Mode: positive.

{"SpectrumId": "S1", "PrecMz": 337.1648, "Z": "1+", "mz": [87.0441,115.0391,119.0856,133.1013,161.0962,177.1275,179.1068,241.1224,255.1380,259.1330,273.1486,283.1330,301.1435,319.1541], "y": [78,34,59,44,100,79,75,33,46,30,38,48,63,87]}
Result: C18H25O6+ fits the precursor and fragments; [M+H]+ of C18H24O6. Structure not assigned. Retention 4.6 min.
Fragment ions: 319.1541 C18H23O5+ (H2O lost); 301.1435 C18H21O4+ (2 H2O lost); 283.1330 C18H19O3+ (3 H2O lost); 273.1486 C17H21O3+ (CH2O2 + H2O lost); 259.1330 C16H19O3+ (C2H6O3 lost); 255.1380 C17H19O2+ (CH6O4 lost); 241.1224 C16H17O2+ (C2H8O4 lost); 179.1068 C11H15O2+; 177.1275 C12H17O+; 161.0962 C11H13O+; 133.1013 C10H13+; 119.0856 C9H11+; 115.0391 C5H7O3+; 87.0441 C4H7O2+

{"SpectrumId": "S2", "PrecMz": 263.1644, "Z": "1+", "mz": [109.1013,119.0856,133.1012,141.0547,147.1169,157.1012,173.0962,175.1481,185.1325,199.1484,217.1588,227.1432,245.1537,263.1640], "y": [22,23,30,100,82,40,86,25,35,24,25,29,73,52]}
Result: The ion is C16H23O3+. Retention 4.4 min.
Fragment ions: 263.1640 precursor; 245.1537 C16H21O2+ (H2O lost); 227.1432 C16H19O+ (2 H2O lost); 217.1588 C15H21O+ (CH2O2 lost); 199.1484 C15H19+ (CH2O2 + H2O lost); 185.1325 C14H17+ (C2H6O3 lost); 175.1481 C13H19+ (C3H4O3 lost); 173.0962 C12H13O+ (C4H10O2 lost); 157.1012 C12H13+; 147.1169 C11H15+; 141.0547 C7H9O3+; 133.1012 C10H13+; 119.0856 C9H11+; 109.1013 C8H13+

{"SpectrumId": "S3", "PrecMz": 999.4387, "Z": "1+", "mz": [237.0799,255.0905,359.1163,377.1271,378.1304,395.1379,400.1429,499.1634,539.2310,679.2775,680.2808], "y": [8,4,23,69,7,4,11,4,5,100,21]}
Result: No annotation. Retention 4.5 min.

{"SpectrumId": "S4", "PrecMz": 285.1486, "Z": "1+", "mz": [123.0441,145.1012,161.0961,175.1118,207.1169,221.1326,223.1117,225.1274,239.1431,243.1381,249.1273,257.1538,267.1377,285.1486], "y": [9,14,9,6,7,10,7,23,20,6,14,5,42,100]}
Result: The ion is C18H21O3+. Retention 4.5 min.
Fragment ions: 285.1486 precursor; 267.1377 C18H19O2+ (H2O lost); 257.1538 C17H21O2+ (CO lost); 249.1273 C18H17O+ (2 H2O lost); 243.1381 C16H19O2+ (C2H2O lost); 239.1431 C17H19O+ (CH2O2 lost); 225.1274 C16H17O+ (C2H4O2 lost); 223.1117 C16H15O+ (C2H6O2 lost); 221.1326 C17H17+ (CH2O2 + H2O lost); 207.1169 C16H15+ (C2H6O3 lost); 175.1118 C12H15O+; 161.0961 C11H13O+; 145.1012 C11H13+; 123.0441 C7H7O2+

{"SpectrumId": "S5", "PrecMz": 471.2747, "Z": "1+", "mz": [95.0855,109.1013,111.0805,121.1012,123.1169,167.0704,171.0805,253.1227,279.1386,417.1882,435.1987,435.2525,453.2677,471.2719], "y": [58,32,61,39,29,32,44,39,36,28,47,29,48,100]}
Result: The ion is C28H39O6+. Retention 4.4 min.
Fragment ions: 471.2719 precursor; 435.2525 C28H35O4+ (2 H2O lost); 279.1386 C19H19O2+; 253.1227 C17H17O2+; 171.0805 C12H11O+; 167.0704 C9H11O3+; 123.1169 C9H15+; 111.0805 C7H11O+; 109.1013 C8H13+; 95.0855 C7H11+

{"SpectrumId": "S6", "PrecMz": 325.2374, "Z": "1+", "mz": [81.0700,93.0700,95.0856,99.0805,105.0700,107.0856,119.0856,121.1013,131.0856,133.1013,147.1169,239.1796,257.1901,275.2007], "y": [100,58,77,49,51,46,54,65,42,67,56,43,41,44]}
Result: Likely formula C19H32O4 ([M+H]+, ion C19H33O4+). Retention 4.5 min.
Fragment ions: 275.2007 C18H27O2+ (CH6O2 lost); 257.1901 C18H25O+ (CH8O3 lost); 239.1796 C18H23+ (CH10O4 lost); 147.1169 C11H15+; 133.1013 C10H13+; 131.0856 C10H11+; 119.0856 C9H11+; 107.0856 C8H11+; 105.0700 C8H9+; 99.0805 C6H11O+; 95.0856 C7H11+; 93.0700 C7H9+; 81.0700 C6H9+

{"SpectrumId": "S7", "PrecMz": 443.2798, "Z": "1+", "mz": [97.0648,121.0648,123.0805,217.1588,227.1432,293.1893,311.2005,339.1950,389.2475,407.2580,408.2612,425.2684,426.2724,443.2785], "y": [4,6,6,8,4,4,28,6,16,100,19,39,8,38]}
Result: The ion is C27H39O5+. Retention 4.3 min.
Fragment ions: 443.2785 precursor; 425.2684 C27H37O4+ (H2O lost); 407.2580 C27H35O3+ (2 H2O lost); 389.2475 C27H33O2+ (3 H2O lost); 339.1950 C22H27O3+; 311.2005 C21H27O2+; 293.1893 C21H25O+; 227.1432 C16H19O+; 217.1588 C15H21O+; 123.0805 C8H11O+; 121.0648 C8H9O+; 97.0648 C6H9O+

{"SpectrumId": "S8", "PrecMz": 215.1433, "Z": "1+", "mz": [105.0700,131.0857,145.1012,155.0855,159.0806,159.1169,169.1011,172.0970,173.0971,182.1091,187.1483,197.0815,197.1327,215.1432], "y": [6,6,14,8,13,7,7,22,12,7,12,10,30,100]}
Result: The ion is C15H19O+. Retention 4.4 min.
Fragment ions: 215.1432 precursor; 197.1327 C15H17+ (H2O lost); 187.1483 C14H19+ (CO lost); 182.1091 C14H14+•; 173.0971 C12H13O+ (C3H6 lost); 169.1011 C13H13+ (C2H6O lost); 159.1169 C12H15+ (C3H4O lost); 159.0806 C11H11O+ (C4H8 lost); 155.0855 C12H11+ (C3H8O lost); 145.1012 C11H13+ (C4H6O lost); 131.0857 C10H11+ (C5H8O lost); 105.0700 C8H9+

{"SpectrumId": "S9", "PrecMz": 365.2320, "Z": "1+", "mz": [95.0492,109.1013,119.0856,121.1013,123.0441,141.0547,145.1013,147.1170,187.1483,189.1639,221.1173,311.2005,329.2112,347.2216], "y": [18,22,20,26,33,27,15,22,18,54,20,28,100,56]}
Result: The ion is C21H33O5+. Retention 4.5 min.
Fragment ions: 347.2216 C21H31O4+ (H2O lost); 329.2112 C21H29O3+ (2 H2O lost); 311.2005 C21H27O2+ (3 H2O lost); 221.1173 C13H17O3+; 189.1639 C14H21+; 187.1483 C14H19+; 147.1170 C11H15+; 145.1013 C11H13+; 141.0547 C7H9O3+; 123.0441 C7H7O2+; 119.0856 C9H11+; 109.1013 C8H13+; 95.0492 C6H7O+

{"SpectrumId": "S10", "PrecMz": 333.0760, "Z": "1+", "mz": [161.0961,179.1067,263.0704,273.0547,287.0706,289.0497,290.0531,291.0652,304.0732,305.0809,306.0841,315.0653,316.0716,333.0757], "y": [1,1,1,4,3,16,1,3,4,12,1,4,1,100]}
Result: The ion is C20H13O5+. Retention 4.4 min.
Fragment ions: 333.0757 precursor; 315.0653 C20H11O4+ (H2O lost); 305.0809 C19H13O4+ (CO lost); 304.0732 C19H12O4+•; 291.0652 C18H11O4+ (C2H2O lost); 287.0706 C19H11O3+ (CH2O2 lost); 263.0704 C17H11O3+ (C3H2O2 lost)
Possible structures for C20H12O5 [M+H]+ (probability): O=C1CCC(O)=c2c1c(O)cc1c3ccc(O)c4c3-c(ccc4=O)c21, p=0.22; 1,4,9-trihydroxy-1,2-dihydroperylene-3,10-dione, O=c1ccc2c3c(c4ccc(O)c5c(=O)ccc2c45)C(O)CC(O)=c13, p=0.20; Halenaquinone, CC12CCC(=O)c3coc(c31)C(=O)c1cc3c(cc12)C(=O)C=CC3=O, p=0.07; none of these, p=0.51

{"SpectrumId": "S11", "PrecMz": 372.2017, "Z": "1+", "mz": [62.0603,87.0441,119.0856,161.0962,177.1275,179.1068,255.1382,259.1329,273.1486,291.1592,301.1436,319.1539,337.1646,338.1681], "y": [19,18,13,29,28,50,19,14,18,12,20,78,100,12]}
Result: Likely formula C18H26O7 ([M+NH4]+, ion C18H30NO7+). Retention 4.3 min.
Fragment ions: 337.1646 C18H25O6+ (H2O + NH3 lost); 319.1539 C18H23O5+ (2 H2O + NH3 lost); 301.1436 C18H21O4+ (H9NO3 lost); 291.1592 C17H23O4+ (CH7NO3 lost); 273.1486 C17H21O3+ (CH9NO4 lost); 259.1329 C16H19O3+; 255.1382 C17H19O2+; 179.1068 C11H15O2+; 177.1275 C12H17O+; 161.0962 C11H13O+; 119.0856 C9H11+; 87.0441 C4H7O2+

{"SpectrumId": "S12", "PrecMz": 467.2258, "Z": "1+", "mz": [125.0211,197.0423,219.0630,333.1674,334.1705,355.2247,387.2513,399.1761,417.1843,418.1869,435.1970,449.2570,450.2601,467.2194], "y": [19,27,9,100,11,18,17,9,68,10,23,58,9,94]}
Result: Not annotated. Retention 4.4 min.

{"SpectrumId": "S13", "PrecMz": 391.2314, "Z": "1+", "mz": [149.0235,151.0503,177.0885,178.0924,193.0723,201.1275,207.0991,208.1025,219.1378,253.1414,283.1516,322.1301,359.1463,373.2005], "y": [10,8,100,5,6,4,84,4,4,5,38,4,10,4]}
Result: Level 3: C15H30N6O6 | [M+H]+ | Hexa(methoxymethyl)melamine or isomer | C(OC)N(COC)c1nc(N(COC)COC)nc(N(COC)COC)n1. Retention 4.4 min.
Fragment ions: 207.0991 C8H11N6O+; 177.0885 C7H9N6+

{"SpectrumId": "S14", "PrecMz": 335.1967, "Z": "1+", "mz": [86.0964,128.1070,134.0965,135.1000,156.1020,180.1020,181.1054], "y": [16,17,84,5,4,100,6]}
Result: Likely formula C18H26N2O4 ([M+H]+, ion C18H27N2O4+). Retention 4.4 min.
Fragment ions: 180.1020 C10H14NO2+; 134.0965 C9H12N+; 128.1070 C7H14NO+; 86.0964 C5H12N+
Possible structures for C18H26N2O4 [M+H]+ (probability): Simplicilliumtide H, CCC(C)C(NC(C)=O)C(=O)N(C)C(Cc1ccccc1)C(=O)O, p=0.24; CC(=O)NC(CC(C)C)C(=O)N(C)C(Cc1ccccc1)C(=O)O (in silico), p=0.06; none of these, p=0.70

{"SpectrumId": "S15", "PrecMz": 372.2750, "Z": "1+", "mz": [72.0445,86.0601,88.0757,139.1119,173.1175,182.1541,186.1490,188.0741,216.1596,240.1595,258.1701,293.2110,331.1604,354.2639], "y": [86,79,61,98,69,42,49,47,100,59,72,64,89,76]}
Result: The ion is C20H38NO5+. Retention 4.4 min.
Fragment ions: 354.2639 C20H36NO4+ (H2O lost); 293.2110 C18H29O3+ (C2H9NO2 lost); 258.1701 C13H24NO4+; 240.1595 C13H22NO3+; 216.1596 C11H22NO3+; 186.1490 C10H20NO2+; 182.1541 C11H20NO+; 173.1175 C9H17O3+; 139.1119 C9H15O+; 88.0757 C4H10NO+; 86.0601 C4H8NO+; 72.0445 C3H6NO+

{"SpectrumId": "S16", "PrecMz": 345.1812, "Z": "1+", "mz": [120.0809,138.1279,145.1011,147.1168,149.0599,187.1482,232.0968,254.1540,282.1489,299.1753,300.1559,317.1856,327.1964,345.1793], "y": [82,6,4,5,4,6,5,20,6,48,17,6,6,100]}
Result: Likely formula C19H24N2O4 ([M+H]+, ion C19H25N2O4+). Retention 4.4 min.
Fragment ions: 345.1793 precursor; 317.1856 C18H25N2O3+ (CO lost); 299.1753 C18H23N2O2+ (CH2O2 lost); 282.1489 C18H20NO2+ (CH5NO2 lost); 254.1540 C17H20NO+ (C2H5NO3 lost); 232.0968 C13H14NO3+; 187.1482 C14H19+; 149.0599 C9H9O2+; 147.1168 C11H15+; 145.1011 C11H13+; 138.1279 C9H16N+; 120.0809 C8H10N+

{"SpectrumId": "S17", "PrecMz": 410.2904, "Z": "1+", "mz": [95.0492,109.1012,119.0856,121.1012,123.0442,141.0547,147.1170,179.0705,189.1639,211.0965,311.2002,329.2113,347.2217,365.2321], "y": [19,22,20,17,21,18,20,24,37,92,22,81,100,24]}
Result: Likely formula C23H36O5 ([M+NH4]+, ion C23H40NO5+). Retention 4.5 min.
Fragment ions: 365.2321 C21H33O5+ (C2H7N lost); 347.2217 C21H31O4+ (C2H9NO lost); 329.2113 C21H29O3+ (C2H11NO2 lost); 311.2002 C21H27O2+ (C2H13NO3 lost); 211.0965 C11H15O4+; 189.1639 C14H21+; 179.0705 C10H11O3+; 147.1170 C11H15+; 141.0547 C7H9O3+; 123.0442 C7H7O2+; 119.0856 C9H11+; 109.1012 C8H13+; 95.0492 C6H7O+

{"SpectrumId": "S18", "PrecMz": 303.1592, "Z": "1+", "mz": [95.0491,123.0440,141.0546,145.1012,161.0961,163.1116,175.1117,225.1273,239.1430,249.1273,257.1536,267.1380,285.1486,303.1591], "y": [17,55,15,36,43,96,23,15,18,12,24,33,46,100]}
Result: The ion is C18H23O4+. Retention 4.5 min.
Fragment ions: 303.1591 precursor; 285.1486 C18H21O3+ (H2O lost); 267.1380 C18H19O2+ (2 H2O lost); 257.1536 C17H21O2+ (CH2O2 lost); 249.1273 C18H17O+ (3 H2O lost); 239.1430 C17H19O+ (CH2O2 + H2O lost); 225.1273 C16H17O+ (C2H6O3 lost); 175.1117 C12H15O+; 163.1116 C11H15O+; 161.0961 C11H13O+; 145.1012 C11H13+; 141.0546 C7H9O3+; 123.0440 C7H7O2+; 95.0491 C6H7O+

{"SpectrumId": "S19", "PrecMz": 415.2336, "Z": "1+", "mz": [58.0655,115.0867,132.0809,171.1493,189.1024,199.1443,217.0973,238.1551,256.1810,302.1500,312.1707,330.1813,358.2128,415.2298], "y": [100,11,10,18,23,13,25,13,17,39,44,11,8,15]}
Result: Putatively Tentoxin (C22H30N4O4, [M+H]+): CC(C)CC1NC(=O)C(C)N(C)C(=O)CNC(=O)C(=Cc2ccccc2)N(C)C1=O Stereochemistry is not determined. Retention 4.5 min.
Fragment ions: 415.2298 precursor; 358.2128 C20H28N3O3+ (C2H3NO lost); 330.1813 C18H24N3O3+ (C4H7NO lost); 312.1707 C18H22N3O2+; 302.1500 C16H20N3O3+; 256.1810 C16H22N3+; 238.1551 C12H20N3O2+; 217.0973 C12H13N2O2+; 199.1443 C10H19N2O2+; 189.1024 C11H13N2O+; 171.1493 C9H19N2O+; 132.0809 C9H10N+; 115.0867 C5H11N2O+; 58.0655 C3H8N+

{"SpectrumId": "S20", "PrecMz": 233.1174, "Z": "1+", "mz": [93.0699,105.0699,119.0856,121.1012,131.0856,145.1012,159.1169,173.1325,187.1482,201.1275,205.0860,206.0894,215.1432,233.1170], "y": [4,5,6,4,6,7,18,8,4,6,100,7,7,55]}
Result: The ion is C14H17O3+. Retention 4.5 min.
Fragment ions: 233.1170 precursor; 205.0860 C12H13O3+ (C2H4 lost); 159.1169 C12H15+ (C2H2O3 lost); 145.1012 C11H13+ (C3H4O3 lost); 131.0856 C10H11+; 119.0856 C9H11+; 105.0699 C8H9+; 93.0699 C7H9+

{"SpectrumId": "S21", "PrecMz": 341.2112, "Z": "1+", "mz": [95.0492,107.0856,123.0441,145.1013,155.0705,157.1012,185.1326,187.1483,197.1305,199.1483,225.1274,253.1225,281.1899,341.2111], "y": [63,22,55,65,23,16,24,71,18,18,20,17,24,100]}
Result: The ion is C22H29O3+. Retention 4.4 min.
Fragment ions: 341.2111 precursor; 281.1899 C20H25O+ (C2H4O2 lost); 253.1225 C17H17O2+ (C5H12O lost); 225.1274 C16H17O+; 199.1483 C15H19+; 187.1483 C14H19+; 185.1326 C14H17+; 157.1012 C12H13+; 155.0705 C8H11O3+; 145.1013 C11H13+; 123.0441 C7H7O2+; 107.0856 C8H11+; 95.0492 C6H7O+

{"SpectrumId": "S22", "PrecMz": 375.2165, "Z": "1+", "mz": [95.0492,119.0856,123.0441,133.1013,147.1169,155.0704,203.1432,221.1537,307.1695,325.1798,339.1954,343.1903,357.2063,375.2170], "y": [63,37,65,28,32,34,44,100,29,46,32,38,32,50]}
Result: The ion is C22H31O5+. Likely class: Prenol lipids. Retention 4.5 min.
Fragment ions: 375.2170 precursor; 357.2063 C22H29O4+ (H2O lost); 343.1903 C21H27O4+ (CH4O lost); 339.1954 C22H27O3+ (2 H2O lost); 325.1798 C21H25O3+ (CH6O2 lost); 307.1695 C21H23O2+ (CH8O3 lost); 221.1537 C14H21O2+; 203.1432 C14H19O+; 155.0704 C8H11O3+; 147.1169 C11H15+; 133.1013 C10H13+; 123.0441 C7H7O2+; 119.0856 C9H11+; 95.0492 C6H7O+

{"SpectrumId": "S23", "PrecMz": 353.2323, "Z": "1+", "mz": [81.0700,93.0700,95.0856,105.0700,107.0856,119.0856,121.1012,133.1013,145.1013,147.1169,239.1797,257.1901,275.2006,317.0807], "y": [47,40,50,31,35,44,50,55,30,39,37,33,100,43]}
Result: Likely formula C20H32O5 ([M+H]+, ion C20H33O5+). Retention 4.5 min.
Fragment ions: 275.2006 C18H27O2+ (C2H6O3 lost); 257.1901 C18H25O+ (C2H8O4 lost); 239.1797 C18H23+; 147.1169 C11H15+; 145.1013 C11H13+; 133.1013 C10H13+; 119.0856 C9H11+; 107.0856 C8H11+; 105.0700 C8H9+; 95.0856 C7H11+; 93.0700 C7H9+; 81.0700 C6H9+

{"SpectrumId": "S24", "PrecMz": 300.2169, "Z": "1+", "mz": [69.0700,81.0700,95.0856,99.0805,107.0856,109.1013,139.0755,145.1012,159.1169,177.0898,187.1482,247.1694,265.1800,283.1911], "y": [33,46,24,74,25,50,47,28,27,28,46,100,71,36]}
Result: The ion is C16H30NO4+. Retention 4.3 min.
Fragment ions: 283.1911 C16H27O4+ (NH3 lost); 265.1800 C16H25O3+ (H2O + NH3 lost); 247.1694 C16H23O2+ (2 H2O + NH3 lost); 187.1482 C14H19+; 159.1169 C12H15+; 145.1012 C11H13+; 139.0755 C8H11O2+; 109.1013 C8H13+; 107.0856 C8H11+; 99.0805 C6H11O+; 95.0856 C7H11+; 81.0700 C6H9+; 69.0700 C5H9+

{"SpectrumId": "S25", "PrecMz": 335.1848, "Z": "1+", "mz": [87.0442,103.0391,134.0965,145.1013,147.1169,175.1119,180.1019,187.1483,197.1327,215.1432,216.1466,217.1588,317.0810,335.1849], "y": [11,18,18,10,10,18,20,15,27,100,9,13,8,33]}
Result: The ion is C19H27O5+. Retention 4.3 min.
Fragment ions: 335.1849 precursor; 217.1588 C15H21O+; 215.1432 C15H19O+; 197.1327 C15H17+; 187.1483 C14H19+; 175.1119 C12H15O+; 147.1169 C11H15+; 145.1013 C11H13+; 103.0391 C4H7O3+; 87.0442 C4H7O2+

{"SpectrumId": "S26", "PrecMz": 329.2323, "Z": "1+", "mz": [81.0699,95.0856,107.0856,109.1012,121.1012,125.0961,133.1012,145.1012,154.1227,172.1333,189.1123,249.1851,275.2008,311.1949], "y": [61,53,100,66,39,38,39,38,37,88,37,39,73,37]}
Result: The ion is C18H33O5+. Retention 4.4 min.
Fragment ions: 275.2008 C18H27O2+ (3 H2O lost); 249.1851 C16H25O2+ (C2H8O3 lost); 189.1123 C9H17O4+; 145.1012 C11H13+; 133.1012 C10H13+; 125.0961 C8H13O+; 109.1012 C8H13+; 107.0856 C8H11+; 95.0856 C7H11+; 81.0699 C6H9+

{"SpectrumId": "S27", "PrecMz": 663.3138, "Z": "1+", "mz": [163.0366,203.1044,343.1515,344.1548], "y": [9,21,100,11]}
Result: The ion is C36H48NaO10+. Retention 4.5 min.
Fragment ions: 343.1515 C18H24NaO5+; 203.1044 C11H16NaO2+; 163.0366 C7H8NaO3+

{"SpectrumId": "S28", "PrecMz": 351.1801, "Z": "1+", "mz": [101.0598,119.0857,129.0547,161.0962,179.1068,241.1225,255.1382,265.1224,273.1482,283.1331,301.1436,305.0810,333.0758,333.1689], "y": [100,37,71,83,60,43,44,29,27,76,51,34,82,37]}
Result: The ion is C19H27O6+. Retention 4.4 min.
Fragment ions: 333.1689 C19H25O5+ (H2O lost); 301.1436 C18H21O4+ (CH6O2 lost); 283.1331 C18H19O3+ (CH8O3 lost); 273.1482 C17H21O3+ (C2H6O3 lost); 265.1224 C18H17O2+ (CH10O4 lost); 255.1382 C17H19O2+ (C2H8O4 lost); 241.1225 C16H17O2+; 179.1068 C11H15O2+; 161.0962 C11H13O+; 129.0547 C6H9O3+; 119.0857 C9H11+; 101.0598 C5H9O2+

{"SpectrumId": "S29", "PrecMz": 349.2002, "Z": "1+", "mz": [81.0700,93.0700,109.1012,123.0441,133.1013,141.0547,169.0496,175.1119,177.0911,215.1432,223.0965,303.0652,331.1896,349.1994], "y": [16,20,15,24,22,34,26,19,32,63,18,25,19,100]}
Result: The ion is C20H29O5+. Retention 4.4 min.
Fragment ions: 349.1994 precursor; 331.1896 C20H27O4+ (H2O lost); 223.0965 C12H15O4+; 215.1432 C15H19O+; 177.0911 C11H13O2+; 175.1119 C12H15O+; 169.0496 C8H9O4+; 141.0547 C7H9O3+; 133.1013 C10H13+; 123.0441 C7H7O2+; 109.1012 C8H13+; 93.0700 C7H9+; 81.0700 C6H9+

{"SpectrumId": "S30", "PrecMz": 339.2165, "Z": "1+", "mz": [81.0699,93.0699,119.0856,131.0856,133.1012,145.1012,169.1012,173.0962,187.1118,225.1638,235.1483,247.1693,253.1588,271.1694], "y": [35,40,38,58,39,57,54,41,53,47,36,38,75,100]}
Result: Likely formula C19H30O5 ([M+H]+, ion C19H31O5+). Retention 4.5 min.
Fragment ions: 271.1694 C18H23O2+ (CH8O3 lost); 253.1588 C18H21O+ (CH10O4 lost); 247.1693 C16H23O2+ (C3H8O3 lost); 235.1483 C18H19+; 225.1638 C17H21+; 173.0962 C12H13O+; 169.1012 C13H13+; 145.1012 C11H13+; 133.1012 C10H13+; 131.0856 C10H11+; 119.0856 C9H11+; 93.0699 C7H9+; 81.0699 C6H9+

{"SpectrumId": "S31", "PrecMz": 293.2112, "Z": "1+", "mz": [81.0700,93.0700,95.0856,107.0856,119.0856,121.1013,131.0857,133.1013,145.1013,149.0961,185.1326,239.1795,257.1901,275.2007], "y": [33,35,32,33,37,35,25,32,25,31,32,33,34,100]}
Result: The ion is C18H29O3+. Retention 4.5 min.
Fragment ions: 275.2007 C18H27O2+ (H2O lost); 257.1901 C18H25O+ (2 H2O lost); 239.1795 C18H23+ (3 H2O lost); 149.0961 C10H13O+; 145.1013 C11H13+; 133.1013 C10H13+; 131.0857 C10H11+; 119.0856 C9H11+; 107.0856 C8H11+; 95.0856 C7H11+; 93.0700 C7H9+; 81.0700 C6H9+

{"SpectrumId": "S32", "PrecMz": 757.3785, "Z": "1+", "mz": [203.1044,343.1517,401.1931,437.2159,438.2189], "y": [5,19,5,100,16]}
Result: Unknown. Retention 4.5 min.

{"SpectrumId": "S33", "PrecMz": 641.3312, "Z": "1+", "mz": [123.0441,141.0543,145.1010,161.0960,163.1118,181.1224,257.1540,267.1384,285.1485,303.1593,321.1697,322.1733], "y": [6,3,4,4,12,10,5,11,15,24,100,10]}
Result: The ion is C36H49O10+. Retention 4.5 min.
Fragment ions: 321.1697 C18H25O5+; 303.1593 C18H23O4+; 285.1485 C18H21O3+; 267.1384 C18H19O2+; 257.1540 C17H21O2+; 181.1224 C11H17O2+; 163.1118 C11H15O+; 145.1010 C11H13+; 123.0441 C7H7O2+

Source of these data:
Species: Alternaria
Mass spectrometer: Q Exactive
Material: fungal culture extract
Time: 3 weeks
Method: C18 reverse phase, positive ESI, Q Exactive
Extract: ethyl acetate
Title: Chemical and Genetic Fungal Diversity
Keywords: LCMS, ALTERNARIA
